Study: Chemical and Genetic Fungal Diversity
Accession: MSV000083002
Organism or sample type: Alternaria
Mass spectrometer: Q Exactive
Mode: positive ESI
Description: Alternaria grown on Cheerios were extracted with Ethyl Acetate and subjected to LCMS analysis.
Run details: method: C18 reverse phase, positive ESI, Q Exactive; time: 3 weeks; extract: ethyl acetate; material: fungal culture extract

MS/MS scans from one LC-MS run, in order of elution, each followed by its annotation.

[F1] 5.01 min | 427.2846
85.065 | 55 C5H9O+
95.086 | 21 C7H11+
113.060 | 33 C6H9O2+
145.101 | 17 C11H13+
227.141 | 26
267.174 | 49 C19H23O+
285.185 | 32 C19H25O2+
287.162 | 80
297.221 | 18 C21H29O+
367.188 | 28
391.263 | 26 C27H35O2+ (2 H2O lost)
409.273 | 100 C27H37O3+ (H2O lost)
410.277 | 19
427.283 | 96 C27H39O4+ (precursor)
Annotation?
Composition C27H39O4+; not identified further. Class: Steroids and steroid derivatives. Confidence 0.99.

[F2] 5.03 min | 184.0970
97.065 | 3 C6H9O+ (C3H5NO2 lost)
111.080 | 2 C7H11O+ (C2H3NO2 lost)
121.065 | 3 C8H9O+ (CH5NO2 lost)
123.044 | 8 C7H7O2+ (C2H7NO lost)
125.060 | 26 C7H9O2+ (C2H5NO lost)
139.075 | 37 C8H11O2+ (CH3NO lost)
141.055 | 41 C7H9O3+ (C2H5N lost)
142.058 | 6
142.086 | 3 C7H12NO2+ (C2H2O lost)
157.086 | 5 C8H13O3+ (HCN lost)
165.091 | 6
166.086 | 9 C9H12NO2+ (H2O lost)
167.070 | 22 C9H11O3+ (NH3 lost)
184.097 | 100 C9H14NO3+ (precursor)
Which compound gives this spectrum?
Likely formula C9H13NO3 ([M+H]+, ion C9H14NO3+). Confidence 0.90.
Candidates for C9H13NO3 [M+H]+, with the chance of each: 3-Aipta, CC(=O)C1=C(O)C(C(C)C)NC1=O 0.19 | other 0.81

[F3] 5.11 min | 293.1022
69.034 | 3 C4H5O+
197.060 | 3 C13H9O2+ (C2H8O4 lost)
201.091 | 7 C13H13O2+ (C2H4O4 lost)
211.075 | 4 C14H11O2+ (CH6O4 lost)
213.091 | 6 C14H13O2+ (CH4O4 lost)
229.086 | 23 C14H13O3+ (CH2O2 + H2O lost)
231.102 | 5 C14H15O3+ (CH2O3 lost)
239.070 | 8 C15H11O3+ (3 H2O lost)
257.081 | 100 C15H13O4+ (2 H2O lost)
258.084 | 9
275.092 | 35 C15H15O5+ (H2O lost)
275.201 | 5
276.095 | 3
293.102 | 4 C15H17O6+ (precursor)
What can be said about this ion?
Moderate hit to Altenuene, COc1cc(O)c2c(c1)C1=CC(O)C(O)CC1(C)OC2=O; C15H16O6 as [M+H]+. The formula is firmer than the structure. Belongs to Organoheterocyclic compounds > Benzopyrans.

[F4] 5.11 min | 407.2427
95.049 | 18 C6H7O+
109.101 | 56 C8H13+
119.086 | 26 C9H11+
121.101 | 18
123.044 | 31 C7H7O2+
133.101 | 21 C10H13+
141.055 | 25 C7H9O3+
147.117 | 27 C11H15+
189.164 | 39 C14H21+
221.117 | 22 C13H17O3+
311.200 | 35 C21H27O2+ (C2H8O4 lost)
329.211 | 100 C21H29O3+ (C2H6O3 lost)
389.233 | 28 C23H33O5+ (H2O lost)
407.246 | 33 C23H35O6+ (precursor)
Which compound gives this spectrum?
Likely formula C23H34O6 ([M+H]+, ion C23H35O6+). Class: Prenol lipids. Confidence 0.95.

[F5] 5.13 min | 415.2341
58.065 | 100 C3H8N+
132.081 | 10 C9H10N+
171.149 | 27 C9H19N2O+
189.103 | 13 C11H13N2O+
199.144 | 20 C10H19N2O2+
217.097 | 16 C12H13N2O2+
238.155 | 13 C12H20N3O2+
256.181 | 23 C16H22N3+
302.150 | 18 C16H20N3O3+
312.171 | 63 C18H22N3O2+
330.181 | 17 C18H24N3O3+ (C4H7NO lost)
358.212 | 12 C20H28N3O3+ (C2H3NO lost)
374.055 | 9
415.228 | 20
Which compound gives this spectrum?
[M+H]+ of C22H30N4O4. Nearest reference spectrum Tentoxin, c1cccc(C=C2C(=O)NCC(=O)N(C)C(C)C(=O)NC(CC(C)C)C(=O)N2C)c1; the fit is partial, so an isomer is as likely. Class: Carboxylic acids and derivatives.

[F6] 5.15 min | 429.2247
72.081 | 7
85.065 | 5 C5H9O+
95.086 | 6 C7H11+
109.101 | 5 C8H13+
221.154 | 11 C14H21O2+
269.190 | 7 C19H25O+
271.167 | 9 C16H24NaO2+
289.177 | 43 C16H26NaO3+
387.214 | 5 C21H32NaO5+ (C2H2O lost)
393.279 | 5
410.278 | 5
411.289 | 18
412.288 | 6
429.225 | 100 C23H34NaO6+ (precursor)
What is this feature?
Likely formula C23H34O6 ([M+Na]+, ion C23H34NaO6+). Confidence 0.93.

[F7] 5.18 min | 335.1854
121.101 | 42
123.044 | 46 C7H7O2+
145.101 | 22 C11H13+
161.096 | 25 C11H13O+
163.112 | 89 C11H15O+
195.138 | 65 C12H19O2+
225.127 | 23 C16H17O+
239.143 | 25 C17H19O+ (C2H8O4 lost)
257.154 | 22 C17H21O2+ (C2H6O3 lost)
267.138 | 61 C18H19O2+ (CH8O3 lost)
285.148 | 45 C18H21O3+ (CH6O2 lost)
303.159 | 27 C18H23O4+ (CH4O lost)
317.175 | 35 C19H25O4+ (H2O lost)
335.185 | 100 C19H27O5+ (precursor)
What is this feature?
Composition C19H27O5+; not identified further. Confidence 1.00.

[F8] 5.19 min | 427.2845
85.065 | 44 C5H9O+
113.060 | 29 C6H9O2+
143.086 | 17 C11H11+
145.101 | 20 C11H13+
229.159 | 24 C16H21O+
249.164 | 23 C19H21+
267.174 | 89 C19H23O+
285.185 | 22 C19H25O2+
287.162 | 38
297.221 | 22 C21H29O+
391.263 | 34 C27H35O2+ (2 H2O lost)
409.273 | 100 C27H37O3+ (H2O lost)
410.277 | 18
427.283 | 87 C27H39O4+ (precursor)
Which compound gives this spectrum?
Composition C27H39O4+; not identified further. Class: Steroids and steroid derivatives. Confidence 0.99.

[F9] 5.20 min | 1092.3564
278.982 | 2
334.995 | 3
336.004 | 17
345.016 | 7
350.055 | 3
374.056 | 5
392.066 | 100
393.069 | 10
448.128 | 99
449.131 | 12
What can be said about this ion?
Unknown.

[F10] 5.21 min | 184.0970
97.065 | 3 C6H9O+ (C3H5NO2 lost)
121.065 | 3 C8H9O+ (CH5NO2 lost)
123.044 | 3 C7H7O2+ (C2H7NO lost)
124.076 | 2 C7H10NO+ (C2H4O2 lost)
125.060 | 24 C7H9O2+ (C2H5NO lost)
139.075 | 35 C8H11O2+ (CH3NO lost)
141.055 | 19 C7H9O3+ (C2H5N lost)
142.050 | 3 C6H8NO3+ (C3H6 lost)
142.086 | 3 C7H12NO2+ (C2H2O lost)
157.086 | 5 C8H13O3+ (HCN lost)
165.091 | 3
166.086 | 9 C9H12NO2+ (H2O lost)
167.070 | 21 C9H11O3+ (NH3 lost)
184.097 | 100 C9H14NO3+ (precursor)
Annotation?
Likely formula C9H13NO3 ([M+H]+, ion C9H14NO3+). Confidence 0.91.
Candidates for C9H13NO3 [M+H]+, with the chance of each: 3-Aipta, CC(=O)C1=C(O)C(C(C)C)NC1=O 0.15 | other 0.85

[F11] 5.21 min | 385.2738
81.070 | 16 C6H9+
95.086 | 15 C7H11+
107.086 | 14 C8H11+
135.117 | 21 C10H15+
147.117 | 17 C11H15+
161.133 | 44 C12H17+
175.148 | 12 C13H19+
189.127 | 32 C13H17O+
321.257 | 13 C24H33+ (CH2O2 + H2O lost)
339.268 | 33 C24H35O+ (CH2O2 lost)
345.017 | 33
367.263 | 100 C25H35O2+ (H2O lost)
368.266 | 18
385.274 | 33 C25H37O3+ (precursor)
What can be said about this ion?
Composition C25H37O3+; not identified further. Class: Steroids and steroid derivatives. Confidence 1.00.

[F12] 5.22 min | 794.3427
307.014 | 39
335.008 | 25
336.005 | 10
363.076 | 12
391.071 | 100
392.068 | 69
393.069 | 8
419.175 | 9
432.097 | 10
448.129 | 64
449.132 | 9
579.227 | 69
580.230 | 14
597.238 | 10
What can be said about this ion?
No confident match or formula.

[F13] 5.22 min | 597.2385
109.101 | 5 C8H13+
188.156 | 3
307.014 | 59
308.016 | 4
334.074 | 5
335.008 | 34
362.068 | 3
363.076 | 15
391.071 | 100
392.076 | 18
409.082 | 8
432.098 | 12
579.227 | 59 C28H29F2N8O4+ (H2O lost)
580.230 | 13
What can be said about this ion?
C28H31F2N8O5+ fits the precursor and fragments; [M+H]+ of C28H30F2N8O5. Structure not assigned.

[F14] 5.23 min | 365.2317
109.101 | 18 C8H13+
119.086 | 15 C9H11+
121.101 | 20
123.044 | 46 C7H7O2+
141.055 | 16 C7H9O3+
147.117 | 15 C11H15+
149.133 | 16 C11H17+
189.164 | 25 C14H21+
198.113 | 15
221.117 | 16 C13H17O3+
311.200 | 18 C21H27O2+ (3 H2O lost)
329.211 | 41 C21H29O3+ (2 H2O lost)
347.221 | 53 C21H31O4+ (H2O lost)
365.232 | 100 C21H33O5+ (precursor)
What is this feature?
Composition C21H33O5+; not identified further. Confidence 1.00.

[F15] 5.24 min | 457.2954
69.070 | 29 C5H9+
71.049 | 30 C4H7O+
81.070 | 58 C6H9+
95.086 | 43 C7H11+
107.086 | 33 C8H11+
109.101 | 33 C8H13+
123.117 | 100 C9H15+
278.050 | 38
325.180 | 38 C21H25O3+
361.201 | 33 C21H29O5+ (C7H12 lost)
421.236 | 54
421.276 | 42
439.284 | 60 C28H39O4+ (H2O lost)
457.294 | 66 C28H41O5+ (precursor)
Best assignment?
Ion formula probably C28H41O5+. Confidence 0.78.

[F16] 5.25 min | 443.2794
121.065 | 6 C8H9O+
177.052 | 10
217.159 | 7 C15H21O+
229.157 | 9
289.177 | 15
311.201 | 26 C21H27O2+
339.195 | 6 C22H27O3+
383.219 | 14
389.247 | 15 C27H33O2+ (3 H2O lost)
407.258 | 100 C27H35O3+ (2 H2O lost)
408.261 | 17
425.268 | 44 C27H37O4+ (H2O lost)
426.272 | 7
443.283 | 26 C27H39O5+ (precursor)
What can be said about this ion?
Composition C27H39O5+; not identified further. Confidence 1.00.

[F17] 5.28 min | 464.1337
147.044 | 13 C9H7O2+
255.065 | 6 C15H11O4+
270.076 | 4 C15H12NO4+
400.118 | 30 C24H18NO5+ (CH2O2 + H2O lost)
401.121 | 5
410.102 | 41 C25H16NO5+ (3 H2O lost)
411.109 | 20 C22H19O8+ (C3H3N lost)
413.089 | 7
427.283 | 4
428.113 | 100 C25H18NO6+ (2 H2O lost)
429.116 | 17
446.123 | 52 C25H20NO7+ (H2O lost)
447.127 | 9
464.134 | 73 C25H22NO8+ (precursor)
Identity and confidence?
Composition C25H22NO8+; not identified further. Confidence 0.99.

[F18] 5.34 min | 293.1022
71.086 | 6
99.080 | 6
151.112 | 13
177.127 | 9
201.091 | 7 C13H13O2+ (C2H4O4 lost)
213.091 | 5 C14H13O2+ (CH4O4 lost)
229.086 | 23 C14H13O3+ (CH2O2 + H2O lost)
231.102 | 4 C14H15O3+ (CH2O3 lost)
239.070 | 7 C15H11O3+ (3 H2O lost)
257.081 | 100 C15H13O4+ (2 H2O lost)
258.084 | 9
275.091 | 36 C15H15O5+ (H2O lost)
275.201 | 5
293.103 | 4 C15H17O6+ (precursor)
Best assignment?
C15H16O6, [M+H]+: Altenuene or an isomer (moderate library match). c1c(OC)cc2c(c1O)C(=O)OC1(C)CC(O)C(O)C=C21. Compound class: Organoheterocyclic compounds > Benzopyrans.

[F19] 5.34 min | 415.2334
58.065 | 100 C3H8N+
132.081 | 10 C9H10N+
171.149 | 25 C9H19N2O+
189.102 | 13 C11H13N2O+
199.144 | 19 C10H19N2O2+
217.097 | 16 C12H13N2O2+
238.155 | 12 C12H20N3O2+
256.181 | 24 C16H22N3+
302.150 | 17 C16H20N3O3+
312.171 | 58 C18H22N3O2+
330.181 | 16 C18H24N3O3+ (C4H7NO lost)
345.016 | 15
358.212 | 12 C20H28N3O3+ (C2H3NO lost)
374.056 | 14
Identity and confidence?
Formula C22H30N4O4, ion [M+H]+. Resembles Tentoxin (CC(C)CC1NC(=O)C(C)N(C)C(=O)CNC(=O)C(=Cc2ccccc2)N(C)C1=O) but not peak for peak; possibly an isomer. Belongs to Organic acids and derivatives / Carboxylic acids and derivatives.

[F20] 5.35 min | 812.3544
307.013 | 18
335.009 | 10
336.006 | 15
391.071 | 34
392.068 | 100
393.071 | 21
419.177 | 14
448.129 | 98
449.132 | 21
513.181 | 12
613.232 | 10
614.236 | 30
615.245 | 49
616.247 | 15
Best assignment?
Unknown.

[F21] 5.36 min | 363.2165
81.070 | 26 C6H9+
95.049 | 27 C6H7O+
95.086 | 29 C7H11+
107.086 | 26 C8H11+
123.044 | 95 C7H7O2+
141.055 | 30 C7H9O3+
201.091 | 27 C13H13O2+
205.159 | 33 C14H21O+
223.169 | 58 C14H23O2+
299.200 | 20 C20H27O2+ (CH2O2 + H2O lost)
309.185 | 38 C21H25O2+ (3 H2O lost)
327.195 | 57 C21H27O3+ (2 H2O lost)
345.206 | 90 C21H29O4+ (H2O lost)
363.216 | 100 C21H31O5+ (precursor)
Which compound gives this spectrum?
Likely formula C21H30O5 ([M+H]+, ion C21H31O5+). Class: Prenol lipids. Confidence 0.97.
Candidates for C21H30O5 [M+H]+, with the chance of each: Tricycloalternarene K, CC(CCCC(C)C1=CCC2(C)OC3=C(CC12)C(=O)CCC3O)C(=O)O 0.08 | CC(CCCC(C)C1=CCC2(C)OC3=C(CC12)C(=O)C(O)CC3)C(=O)O 0.04 | CC(C=O)=CCCC(C)C1=CCC(C)(O)C1CC1=C(O)CCC(O)C1=O 0.03 | other 0.85

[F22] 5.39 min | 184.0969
97.065 | 3 C6H9O+ (C3H5NO2 lost)
111.080 | 2 C7H11O+ (C2H3NO2 lost)
121.065 | 3 C8H9O+ (CH5NO2 lost)
124.076 | 2 C7H10NO+ (C2H4O2 lost)
125.060 | 27 C7H9O2+ (C2H5NO lost)
139.075 | 36 C8H11O2+ (CH3NO lost)
140.079 | 2
141.055 | 12 C7H9O3+ (C2H5N lost)
142.050 | 3 C6H8NO3+ (C3H6 lost)
142.086 | 4 C7H12NO2+ (C2H2O lost)
157.086 | 4 C8H13O3+ (HCN lost)
166.086 | 10 C9H12NO2+ (H2O lost)
167.070 | 21 C9H11O3+ (NH3 lost)
184.097 | 100 C9H14NO3+ (precursor)
What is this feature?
Likely formula C9H13NO3 ([M+H]+, ion C9H14NO3+). Confidence 0.92.
Candidates for C9H13NO3 [M+H]+, with the chance of each: 3-Aipta, CC(=O)C1=C(O)C(C(C)C)NC1=O 0.15 | other 0.85

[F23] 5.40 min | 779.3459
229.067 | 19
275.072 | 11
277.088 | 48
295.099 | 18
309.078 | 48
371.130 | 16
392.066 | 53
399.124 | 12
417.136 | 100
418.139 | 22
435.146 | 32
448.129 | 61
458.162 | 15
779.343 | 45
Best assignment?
Not annotated.

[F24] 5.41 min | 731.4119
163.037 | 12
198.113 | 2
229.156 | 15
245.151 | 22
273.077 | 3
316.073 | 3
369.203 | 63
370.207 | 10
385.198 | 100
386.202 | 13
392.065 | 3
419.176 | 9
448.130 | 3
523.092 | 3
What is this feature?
No confident match or formula.

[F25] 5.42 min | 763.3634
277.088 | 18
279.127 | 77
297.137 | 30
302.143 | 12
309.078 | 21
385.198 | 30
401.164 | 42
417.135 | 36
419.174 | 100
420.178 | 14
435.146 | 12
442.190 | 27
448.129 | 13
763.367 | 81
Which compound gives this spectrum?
Not annotated.

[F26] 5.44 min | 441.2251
100.076 | 8
177.052 | 10 C8H10NaO3+
193.047 | 4 C8H10NaO4+
227.141 | 4 C14H20NaO+
271.167 | 3 C16H24NaO2+
275.055 | 3
287.162 | 32 C16H24NaO3+
288.165 | 4
297.076 | 4
381.204 | 22 C22H30NaO4+ (C2H4O2 lost)
382.207 | 3
406.128 | 5
424.139 | 6
441.224 | 100 C24H34NaO6+ (precursor)
Identity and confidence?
Likely formula C24H34O6 ([M+Na]+, ion C24H34NaO6+). Confidence 0.97.

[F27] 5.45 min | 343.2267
67.054 | 16 C5H7+
95.049 | 19 C6H7O+
107.086 | 10 C8H11+
109.101 | 100 C8H13+
123.044 | 22 C7H7O2+
133.101 | 9 C10H13+
145.101 | 12 C11H13+
147.117 | 12 C11H15+
155.070 | 13 C8H11O3+
187.148 | 11 C14H19+
189.164 | 12 C14H21+
293.190 | 8 C21H25O+ (CH6O2 lost)
311.201 | 10 C21H27O2+ (CH4O lost)
343.227 | 29 C22H31O3+ (precursor)
Annotation?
Composition C22H31O3+; not identified further. Class: Prenol lipids. Confidence 1.00.

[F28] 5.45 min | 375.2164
95.049 | 63 C6H7O+
95.086 | 31 C7H11+
123.044 | 100 C7H7O2+
145.101 | 30 C11H13+
147.117 | 29 C11H15+
155.070 | 41 C8H11O3+
203.143 | 51 C14H19O+
221.154 | 33 C14H21O2+
279.174 | 33 C20H23O+ (C2H8O4 lost)
297.185 | 48 C20H25O2+ (C2H6O3 lost)
325.180 | 50 C21H25O3+ (CH6O2 lost)
329.211 | 67 C21H29O3+ (CH2O2 lost)
357.206 | 84 C22H29O4+ (H2O lost)
375.217 | 64 C22H31O5+ (precursor)
Best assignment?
Composition C22H31O5+; not identified further. Class: Prenol lipids. Confidence 1.00.

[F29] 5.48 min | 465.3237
85.065 | 14 C5H9O+
109.101 | 13 C8H13+
113.060 | 12 C6H9O2+
121.101 | 12
145.101 | 18 C11H13+
147.117 | 12 C11H15+
173.133 | 18 C13H17+
251.180 | 15 C19H23+
269.190 | 24
287.201 | 98 C19H27O2+
305.211 | 100 C19H29O3+
433.215 | 13
447.310 | 40 C27H43O5+ (H2O lost)
465.318 | 17 C27H45O6+ (precursor)
What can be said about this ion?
Likely formula C27H44O6 ([M+H]+, ion C27H45O6+). Class: Steroids and steroid derivatives. Confidence 0.97.

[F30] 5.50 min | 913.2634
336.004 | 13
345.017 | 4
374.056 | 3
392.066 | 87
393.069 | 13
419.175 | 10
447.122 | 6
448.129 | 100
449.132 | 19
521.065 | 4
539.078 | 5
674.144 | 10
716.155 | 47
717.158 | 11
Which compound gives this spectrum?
No confident match or formula.

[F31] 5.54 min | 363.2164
81.070 | 24 C6H9+
95.049 | 26 C6H7O+
95.086 | 26 C7H11+
107.086 | 24 C8H11+
109.101 | 23 C8H13+
123.044 | 68 C7H7O2+
141.055 | 27 C7H9O3+
187.148 | 27 C14H19+
205.159 | 22 C14H21O+
223.169 | 38 C14H23O2+
309.185 | 28 C21H25O2+ (3 H2O lost)
327.195 | 46 C21H27O3+ (2 H2O lost)
345.206 | 68 C21H29O4+ (H2O lost)
363.216 | 100 C21H31O5+ (precursor)
Identity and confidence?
Composition C21H31O5+; not identified further. Class: Prenol lipids. Confidence 1.00.

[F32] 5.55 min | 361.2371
81.070 | 41 C6H9+
95.049 | 75 C6H7O+
95.086 | 48 C7H11+
109.101 | 100 C8H13+
119.086 | 35 C9H11+
123.044 | 90 C7H7O2+
145.101 | 48 C11H13+
147.117 | 47 C11H15+
155.070 | 47 C8H11O3+
187.148 | 53 C14H19+
189.164 | 46 C14H21+
343.190 | 44
343.227 | 47 C22H31O3+ (H2O lost)
361.238 | 46 C22H33O4+ (precursor)
Annotation?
Composition C22H33O4+; not identified further. Class: Prenol lipids. Confidence 1.00.

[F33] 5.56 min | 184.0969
97.065 | 3 C6H9O+ (C3H5NO2 lost)
105.034 | 2 C7H5O+ (C2H9NO2 lost)
121.065 | 3 C8H9O+ (CH5NO2 lost)
124.076 | 2 C7H10NO+ (C2H4O2 lost)
125.060 | 26 C7H9O2+ (C2H5NO lost)
139.075 | 37 C8H11O2+ (CH3NO lost)
140.079 | 2
141.055 | 9 C7H9O3+ (C2H5N lost)
142.050 | 4 C6H8NO3+ (C3H6 lost)
142.086 | 3 C7H12NO2+ (C2H2O lost)
157.086 | 4 C8H13O3+ (HCN lost)
166.086 | 9 C9H12NO2+ (H2O lost)
167.070 | 21 C9H11O3+ (NH3 lost)
184.097 | 100 C9H14NO3+ (precursor)
Which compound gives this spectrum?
Likely formula C9H13NO3 ([M+H]+, ion C9H14NO3+). Confidence 0.92.
Candidates for C9H13NO3 [M+H]+, with the chance of each: 3-Aipta, CC(=O)C1=C(O)C(C(C)C)NC1=O 0.15 | other 0.85
